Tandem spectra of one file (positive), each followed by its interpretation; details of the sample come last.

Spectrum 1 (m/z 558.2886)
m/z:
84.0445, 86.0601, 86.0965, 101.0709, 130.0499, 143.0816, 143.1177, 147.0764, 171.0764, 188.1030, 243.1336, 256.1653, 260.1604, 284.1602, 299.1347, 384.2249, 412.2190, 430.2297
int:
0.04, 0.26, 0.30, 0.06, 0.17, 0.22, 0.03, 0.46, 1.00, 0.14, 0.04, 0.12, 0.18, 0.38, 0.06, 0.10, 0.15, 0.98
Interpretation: C23H40N7O9+; most likely C23H39N7O9 as [M+H]+. No structure assigned. Class: Carboxylic acids and derivatives. RT = 58 s.
Peaks:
  430.2297 C18H32N5O7+
  412.2190 C18H30N5O6+
  284.1602 C13H22N3O4+
  260.1604 C11H22N3O4+
  256.1653 C12H22N3O3+
  188.1030 C7H14N3O3+
  171.0764 C7H11N2O3+
  147.0764 C5H11N2O3+
  143.0816 C6H11N2O2+
  130.0499 C5H8NO3+
  101.0709 C4H9N2O+
  86.0965 C5H12N+
  86.0601 C4H8NO+

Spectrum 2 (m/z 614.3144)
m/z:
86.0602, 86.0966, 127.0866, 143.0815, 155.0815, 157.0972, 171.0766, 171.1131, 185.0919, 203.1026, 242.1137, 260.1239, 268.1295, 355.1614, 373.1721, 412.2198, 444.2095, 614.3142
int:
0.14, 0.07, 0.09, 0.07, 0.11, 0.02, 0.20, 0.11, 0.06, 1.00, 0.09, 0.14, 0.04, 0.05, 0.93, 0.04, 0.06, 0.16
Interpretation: C26H44N7O10+; most likely C26H43N7O10 as [M+H]+. No structure assigned. RT = 61 s.
Peaks:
  614.3142 C26H44N7O10+ precursor
  444.2095 C18H30N5O8+
  373.1721 C15H25N4O7+
  260.1239 C10H18N3O5+
  242.1137 C10H16N3O4+
  203.1026 C8H15N2O4+
  185.0919 C8H13N2O3+
  171.1131 C8H15N2O2+
  171.0766 C7H11N2O3+
  143.0815 C6H11N2O2+
  86.0966 C5H12N+
  86.0602 C4H8NO+

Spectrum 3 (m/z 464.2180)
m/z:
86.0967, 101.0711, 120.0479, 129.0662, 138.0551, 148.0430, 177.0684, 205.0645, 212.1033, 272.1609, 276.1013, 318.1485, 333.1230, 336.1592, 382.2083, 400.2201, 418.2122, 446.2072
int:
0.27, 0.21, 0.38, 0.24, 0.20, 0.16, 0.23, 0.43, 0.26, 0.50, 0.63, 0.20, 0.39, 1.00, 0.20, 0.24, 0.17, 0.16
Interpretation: C18H34N5O7S+; most likely C18H33N5O7S as [M+H]+. No structure assigned. RT = 79 s.
Peaks:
  446.2072 C18H32N5O6S+
  418.2122 C17H32N5O5S+
  400.2201 C17H30N5O6+
  382.2083 C17H28N5O5+
  336.1592 C13H26N3O5S+
  333.1230 C12H21N4O5S+
  318.1485 C13H24N3O4S+
  276.1013 C10H18N3O4S+
  272.1609 C12H22N3O4+
  212.1033 C9H14N3O3+
  148.0430 C5H10NO2S+
  138.0551 C7H8NO2+
  129.0662 C5H9N2O2+
  120.0479 C4H10NOS+
  101.0711 C4H9N2O+
  86.0967 C5H12N+

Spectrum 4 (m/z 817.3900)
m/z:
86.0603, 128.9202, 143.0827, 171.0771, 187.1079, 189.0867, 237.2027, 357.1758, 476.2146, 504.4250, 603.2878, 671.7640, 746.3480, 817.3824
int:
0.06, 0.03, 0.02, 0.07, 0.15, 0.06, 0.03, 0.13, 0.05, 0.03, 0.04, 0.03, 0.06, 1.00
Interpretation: Unassigned. RT = 98 s

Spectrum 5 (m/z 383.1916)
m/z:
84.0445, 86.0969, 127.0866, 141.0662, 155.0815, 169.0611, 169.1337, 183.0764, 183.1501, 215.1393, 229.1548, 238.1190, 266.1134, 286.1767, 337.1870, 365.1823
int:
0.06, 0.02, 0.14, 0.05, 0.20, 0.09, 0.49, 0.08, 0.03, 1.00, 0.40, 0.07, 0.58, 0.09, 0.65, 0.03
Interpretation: C17H27N4O6+; most likely C17H26N4O6 as [M+H]+. No structure assigned. RT = 101 s.
Possible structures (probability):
  CC(C)C(NC(=O)C1CCCN1C(=O)CNC(=O)C1CCC(=O)N1)C(=O)O as [M+H]+ (in silico) 0.19
  CC(C)C(NC(=O)C1CCCN1C(=O)CNC(=O)C(N)CCC(=O)O)C(=O)O as [M+H-H2O]+ (in silico) 0.03
  something else 0.78
Peaks:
  337.1870 C16H25N4O4+
  286.1767 C13H24N3O4+
  266.1134 C12H16N3O4+
  238.1190 C11H16N3O3+
  229.1548 C11H21N2O3+
  215.1393 C10H19N2O3+
  183.0764 C8H11N2O3+
  169.1337 C9H17N2O+
  169.0611 C7H9N2O3+
  141.0662 C6H9N2O2+
  84.0445 C4H6NO+

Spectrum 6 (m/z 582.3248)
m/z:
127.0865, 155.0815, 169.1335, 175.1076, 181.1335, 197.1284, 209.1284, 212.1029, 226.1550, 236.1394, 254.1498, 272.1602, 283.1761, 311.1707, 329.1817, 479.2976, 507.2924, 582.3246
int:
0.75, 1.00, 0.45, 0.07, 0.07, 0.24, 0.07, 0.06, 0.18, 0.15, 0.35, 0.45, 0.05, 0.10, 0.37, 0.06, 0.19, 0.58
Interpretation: C26H44N7O8+; most likely C26H43N7O8 as [M+H]+. No structure assigned. RT = 112 s.
Possible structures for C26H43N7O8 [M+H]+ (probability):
  CC(C)C(NC(=O)C1CCCN1C(=O)CN)C(=O)NCC(=O)N1CCCC1C(=O)NC(C(=O)NCC(=O)O)C(C)C (in silico) 0.18
  something else 0.82
Peaks:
  582.3246 C26H44N7O8+ precursor
  507.2924 C24H39N6O6+
  479.2976 C23H39N6O5+
  329.1817 C14H25N4O5+
  272.1602 C12H22N3O4+
  254.1498 C12H20N3O3+
  236.1394 C12H18N3O2+
  226.1550 C11H20N3O2+
  212.1029 C9H14N3O3+
  209.1284 C11H17N2O2+
  197.1284 C10H17N2O2+
  181.1335 C10H17N2O+
  175.1076 C7H15N2O3+
  169.1335 C9H17N2O+

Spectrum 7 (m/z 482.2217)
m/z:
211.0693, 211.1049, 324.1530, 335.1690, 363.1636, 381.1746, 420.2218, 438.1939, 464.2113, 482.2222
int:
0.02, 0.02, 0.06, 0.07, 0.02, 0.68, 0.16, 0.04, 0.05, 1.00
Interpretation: C19H33N5NaO8+; most likely C19H33N5O8 as [M+Na]+. No structure assigned. RT = 90 s.
Peaks:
  482.2222 C19H33N5NaO8+ precursor
  464.2113 C19H31N5NaO7+
  420.2218 C18H31N5NaO5+
  381.1746 C15H26N4NaO6+

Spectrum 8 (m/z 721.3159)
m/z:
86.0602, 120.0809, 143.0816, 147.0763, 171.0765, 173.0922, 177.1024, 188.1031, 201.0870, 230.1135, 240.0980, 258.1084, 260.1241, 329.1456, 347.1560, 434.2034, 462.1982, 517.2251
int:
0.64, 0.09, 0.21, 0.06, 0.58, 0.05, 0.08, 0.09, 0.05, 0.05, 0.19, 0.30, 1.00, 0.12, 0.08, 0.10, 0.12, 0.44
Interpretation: C31H45N8O12+; most likely C31H44N8O12 as [M+H]+. No structure assigned. RT = 100 s.
Peaks:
  517.2251 C20H33N6O10+
  260.1241 C10H18N3O5+
  258.1084 C10H16N3O5+
  240.0980 C10H14N3O4+
  230.1135 C9H16N3O4+
  201.0870 C8H13N2O4+
  188.1031 C7H14N3O3+
  177.1024 C10H13N2O+
  173.0922 C7H13N2O3+
  171.0765 C7H11N2O3+
  147.0763 C5H11N2O3+
  143.0816 C6H11N2O2+
  120.0809 C8H10N+
  86.0602 C4H8NO+

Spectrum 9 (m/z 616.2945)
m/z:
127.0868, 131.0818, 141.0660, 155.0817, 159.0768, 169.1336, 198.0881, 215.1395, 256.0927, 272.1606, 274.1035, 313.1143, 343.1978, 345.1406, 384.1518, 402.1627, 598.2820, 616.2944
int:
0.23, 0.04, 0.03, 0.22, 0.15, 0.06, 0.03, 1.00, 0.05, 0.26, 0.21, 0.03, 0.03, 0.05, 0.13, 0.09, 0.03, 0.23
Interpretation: C25H42N7O11+; most likely C25H41N7O11 as [M+H]+. No structure assigned. RT = 79 s.
Peaks:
  616.2944 C25H42N7O11+ precursor
  402.1627 C15H24N5O8+
  274.1035 C10H16N3O6+
  272.1606 C12H22N3O4+
  256.0927 C10H14N3O5+
  215.1395 C10H19N2O3+
  169.1336 C9H17N2O+
  159.0768 C6H11N2O3+
  131.0818 C5H11N2O2+

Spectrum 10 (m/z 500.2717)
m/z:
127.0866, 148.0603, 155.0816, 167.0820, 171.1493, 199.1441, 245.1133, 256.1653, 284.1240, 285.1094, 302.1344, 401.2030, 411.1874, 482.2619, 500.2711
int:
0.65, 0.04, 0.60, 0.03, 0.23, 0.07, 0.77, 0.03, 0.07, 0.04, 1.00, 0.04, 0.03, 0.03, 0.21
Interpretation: C22H38N5O8+; most likely C22H37N5O8 as [M+H]+. No structure assigned. Class: Polypeptides. RT = 69 s.
Possible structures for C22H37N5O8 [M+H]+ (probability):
  CC(C)C(N)C(=O)NC(C(=O)NCC(=O)N1CCCC1C(=O)NC(CCC(=O)O)C(=O)O)C(C)C (in silico) 0.17
  something else 0.83
Peaks:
  500.2711 C22H38N5O8+ precursor
  302.1344 C12H20N3O6+
  285.1094 C12H17N2O6+
  284.1240 C12H18N3O5+
  245.1133 C10H17N2O5+
  199.1441 C10H19N2O2+
  171.1493 C9H19N2O+
  148.0603 C5H10NO4+

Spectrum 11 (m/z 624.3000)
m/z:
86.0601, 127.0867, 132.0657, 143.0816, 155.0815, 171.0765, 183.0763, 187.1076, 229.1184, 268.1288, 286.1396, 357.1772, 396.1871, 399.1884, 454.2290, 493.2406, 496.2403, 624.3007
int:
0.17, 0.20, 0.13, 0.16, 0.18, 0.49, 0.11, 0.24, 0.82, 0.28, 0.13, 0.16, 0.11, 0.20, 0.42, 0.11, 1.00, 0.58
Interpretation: C27H42N7O10+; most likely C27H41N7O10 as [M+H]+. No structure assigned. RT = 44 s.
Peaks:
  624.3007 C27H42N7O10+ precursor
  496.2403 C22H34N5O8+
  493.2406 C22H33N6O7+
  454.2290 C20H32N5O7+
  399.1884 C17H27N4O7+
  286.1396 C12H20N3O5+
  268.1288 C12H18N3O4+
  229.1184 C10H17N2O4+
  187.1076 C8H15N2O3+
  183.0763 C8H11N2O3+
  171.0765 C7H11N2O3+
  143.0816 C6H11N2O2+
  132.0657 C5H10NO3+
  86.0601 C4H8NO+

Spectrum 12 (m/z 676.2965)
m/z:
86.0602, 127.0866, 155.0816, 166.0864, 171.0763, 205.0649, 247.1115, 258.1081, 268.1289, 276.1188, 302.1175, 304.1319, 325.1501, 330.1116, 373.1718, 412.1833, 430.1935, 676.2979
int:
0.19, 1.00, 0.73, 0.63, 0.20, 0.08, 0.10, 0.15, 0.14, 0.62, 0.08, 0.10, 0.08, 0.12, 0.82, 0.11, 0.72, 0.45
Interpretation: C27H46N7O11S+; most likely C27H45N7O11S as [M+H]+. No structure assigned. Class: Polypeptides. RT = 48 s.
Peaks:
  676.2979 C27H46N7O11S+ precursor
  430.1935 C17H28N5O8+
  276.1188 C10H18N3O6+
  268.1289 C12H18N3O4+
  258.1081 C10H16N3O5+
  171.0763 C7H11N2O3+
  86.0602 C4H8NO+

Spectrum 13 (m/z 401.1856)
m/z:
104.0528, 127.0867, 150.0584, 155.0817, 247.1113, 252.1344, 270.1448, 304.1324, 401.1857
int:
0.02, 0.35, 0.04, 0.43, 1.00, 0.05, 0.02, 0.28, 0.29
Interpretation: C17H29N4O5S+; most likely C17H28N4O5S as [M+H]+. No structure assigned. RT = 74 s.
Possible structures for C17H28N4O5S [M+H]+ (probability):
  CSCCC(NC(=O)C1CCCN1C(=O)CNC(=O)C1CCCN1)C(=O)O (in silico) 0.22
  something else 0.78
Peaks:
  401.1857 C17H29N4O5S+ precursor
  304.1324 C12H22N3O4S+
  252.1344 C12H18N3O3+
  247.1113 C10H19N2O3S+

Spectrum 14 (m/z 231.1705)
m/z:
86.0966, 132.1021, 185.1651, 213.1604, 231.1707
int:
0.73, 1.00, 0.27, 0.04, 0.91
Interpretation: C11H23N2O3+; most likely C11H22N2O3 as [M+H]+. No structure assigned. Class: Carboxylic acids and derivatives. RT = 74 s.
Possible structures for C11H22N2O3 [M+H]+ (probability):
  CCCCNCC(=O)NC(C(=O)O)C(C)C 0.30
  Leucylvaline, CC(C)CC(N)C(=O)NC(C(=O)O)C(C)C 0.12
  H-Ile-Val-OH, CCC(C)C(N)C(=O)NC(C(=O)O)C(C)C 0.07
  Valylleucine, CC(C)CC(NC(=O)C(N)C(C)C)C(=O)O 0.04
  something else 0.47
Peaks:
  231.1707 C11H23N2O3+ precursor
  185.1651 C10H21N2O+
  132.1021 C6H14NO2+
  86.0966 C5H12N+

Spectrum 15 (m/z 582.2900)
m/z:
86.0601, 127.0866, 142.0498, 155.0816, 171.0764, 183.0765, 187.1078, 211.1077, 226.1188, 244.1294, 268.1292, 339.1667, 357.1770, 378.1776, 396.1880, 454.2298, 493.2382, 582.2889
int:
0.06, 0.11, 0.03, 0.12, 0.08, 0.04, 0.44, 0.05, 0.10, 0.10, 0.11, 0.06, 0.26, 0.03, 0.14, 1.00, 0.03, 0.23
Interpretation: C25H40N7O9+; most likely C25H39N7O9 as [M+H]+. No structure assigned. RT = 39 s.
Peaks:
  582.2889 C25H40N7O9+ precursor
  454.2298 C20H32N5O7+
  396.1880 C17H26N5O6+
  357.1770 C15H25N4O6+
  268.1292 C12H18N3O4+
  244.1294 C10H18N3O4+
  226.1188 C10H16N3O3+
  211.1077 C10H15N2O3+
  187.1078 C8H15N2O3+
  183.0765 C8H11N2O3+
  171.0764 C7H11N2O3+
  86.0601 C4H8NO+

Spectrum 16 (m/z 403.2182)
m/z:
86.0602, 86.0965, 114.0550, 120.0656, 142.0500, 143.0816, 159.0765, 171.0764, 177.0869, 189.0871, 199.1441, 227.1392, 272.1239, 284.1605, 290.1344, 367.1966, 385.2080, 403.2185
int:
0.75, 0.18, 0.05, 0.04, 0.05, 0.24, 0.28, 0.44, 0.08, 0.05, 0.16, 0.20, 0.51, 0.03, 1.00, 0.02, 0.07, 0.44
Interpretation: C17H31N4O7+; most likely C17H30N4O7 as [M+H]+. No structure assigned. RT = 42 s.
Peaks:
  403.2185 C17H31N4O7+ precursor
  385.2080 C17H29N4O6+
  290.1344 C11H20N3O6+
  272.1239 C11H18N3O5+
  227.1392 C11H19N2O3+
  199.1441 C10H19N2O2+
  189.0871 C7H13N2O4+
  177.0869 C6H13N2O4+
  171.0764 C7H11N2O3+
  159.0765 C6H11N2O3+
  143.0816 C6H11N2O2+
  142.0500 C6H8NO3+
  120.0656 C4H10NO3+
  114.0550 C5H8NO2+
  86.0965 C5H12N+
  86.0602 C4H8NO+

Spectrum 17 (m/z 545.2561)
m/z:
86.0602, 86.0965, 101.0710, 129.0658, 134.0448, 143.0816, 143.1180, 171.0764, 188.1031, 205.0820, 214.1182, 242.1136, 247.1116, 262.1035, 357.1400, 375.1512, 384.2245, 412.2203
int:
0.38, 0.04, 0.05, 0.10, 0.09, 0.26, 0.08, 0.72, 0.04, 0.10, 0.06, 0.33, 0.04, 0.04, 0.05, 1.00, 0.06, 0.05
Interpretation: C22H37N6O10+; most likely C22H36N6O10 as [M+H]+. No structure assigned. RT = 70 s.
Peaks:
  412.2203 C18H30N5O6+
  375.1512 C14H23N4O8+
  357.1400 C14H21N4O7+
  262.1035 C9H16N3O6+
  242.1136 C10H16N3O4+
  214.1182 C9H16N3O3+
  205.0820 C7H13N2O5+
  171.0764 C7H11N2O3+
  143.1180 C7H15N2O+
  143.0816 C6H11N2O2+
  134.0448 C4H8NO4+
  129.0658 C5H9N2O2+
  101.0710 C4H9N2O+
  86.0602 C4H8NO+

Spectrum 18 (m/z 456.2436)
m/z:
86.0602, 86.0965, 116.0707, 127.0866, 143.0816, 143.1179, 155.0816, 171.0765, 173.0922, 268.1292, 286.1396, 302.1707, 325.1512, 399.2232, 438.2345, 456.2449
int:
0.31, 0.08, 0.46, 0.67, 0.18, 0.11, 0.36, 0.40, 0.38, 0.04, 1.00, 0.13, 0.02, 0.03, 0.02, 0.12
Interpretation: C20H34N5O7+; most likely C20H33N5O7 as [M+H]+. No structure assigned. RT = 106 s.
Peaks:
  456.2449 C20H34N5O7+ precursor
  302.1707 C13H24N3O5+
  286.1396 C12H20N3O5+
  268.1292 C12H18N3O4+
  173.0922 C7H13N2O3+
  171.0765 C7H11N2O3+
  143.1179 C7H15N2O+
  143.0816 C6H11N2O2+
  116.0707 C5H10NO2+
  86.0965 C5H12N+
  86.0602 C4H8NO+

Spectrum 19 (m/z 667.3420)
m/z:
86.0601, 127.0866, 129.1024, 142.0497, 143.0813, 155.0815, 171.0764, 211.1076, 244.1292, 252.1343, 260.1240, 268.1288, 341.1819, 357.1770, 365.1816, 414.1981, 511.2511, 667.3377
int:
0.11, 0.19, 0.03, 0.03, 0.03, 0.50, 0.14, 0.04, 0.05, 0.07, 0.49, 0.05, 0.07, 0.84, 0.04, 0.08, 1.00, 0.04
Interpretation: C29H47N8O10+; most likely C29H46N8O10 as [M+H]+. No structure assigned. Class: Polypeptides. RT = 104 s.
Possible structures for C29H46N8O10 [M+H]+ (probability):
  CC(NC(=O)CNC(=O)C1CC(O)CN1C(=O)C1CCCN1C(=O)CNC(=O)C1CCCN1C(=O)C(NC(=O)CN)C(C)C)C(=O)O (in silico) 0.15
  something else 0.85
Peaks:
  667.3377 C29H47N8O10+ precursor
  511.2511 C22H35N6O8+
  414.1981 C17H28N5O7+
  268.1288 C12H18N3O4+
  260.1240 C10H18N3O5+
  252.1343 C12H18N3O3+
  244.1292 C10H18N3O4+
  171.0764 C7H11N2O3+
  86.0601 C4H8NO+

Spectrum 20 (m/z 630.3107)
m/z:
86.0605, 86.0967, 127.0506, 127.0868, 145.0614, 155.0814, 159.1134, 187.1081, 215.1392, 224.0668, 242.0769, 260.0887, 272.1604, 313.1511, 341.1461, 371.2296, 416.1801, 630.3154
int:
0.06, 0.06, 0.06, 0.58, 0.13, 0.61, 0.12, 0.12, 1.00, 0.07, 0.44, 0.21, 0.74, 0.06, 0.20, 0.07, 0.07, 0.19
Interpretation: C26H44N7O11+; most likely C26H43N7O11 as [M+H]+. No structure assigned. RT = 112 s.
Peaks:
  630.3154 C26H44N7O11+ precursor
  371.2296 C17H31N4O5+
  341.1461 C14H21N4O6+
  313.1511 C13H21N4O5+
  272.1604 C12H22N3O4+
  242.0769 C9H12N3O5+
  224.0668 C9H10N3O4+
  215.1392 C10H19N2O3+
  187.1081 C8H15N2O3+
  159.1134 C7H15N2O2+
  145.0614 C5H9N2O3+
  127.0506 C5H7N2O2+
  86.0967 C5H12N+
  86.0605 C4H8NO+

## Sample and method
Species: Bacillus
MS platform: Q Exactive
Study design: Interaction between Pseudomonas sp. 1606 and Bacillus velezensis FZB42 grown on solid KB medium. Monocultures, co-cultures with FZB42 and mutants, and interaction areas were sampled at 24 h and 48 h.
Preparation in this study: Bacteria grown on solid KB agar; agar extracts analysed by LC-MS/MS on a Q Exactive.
Time: 48 h
Project: Pseud Bac interaction
Keywords: Bacterial interactions
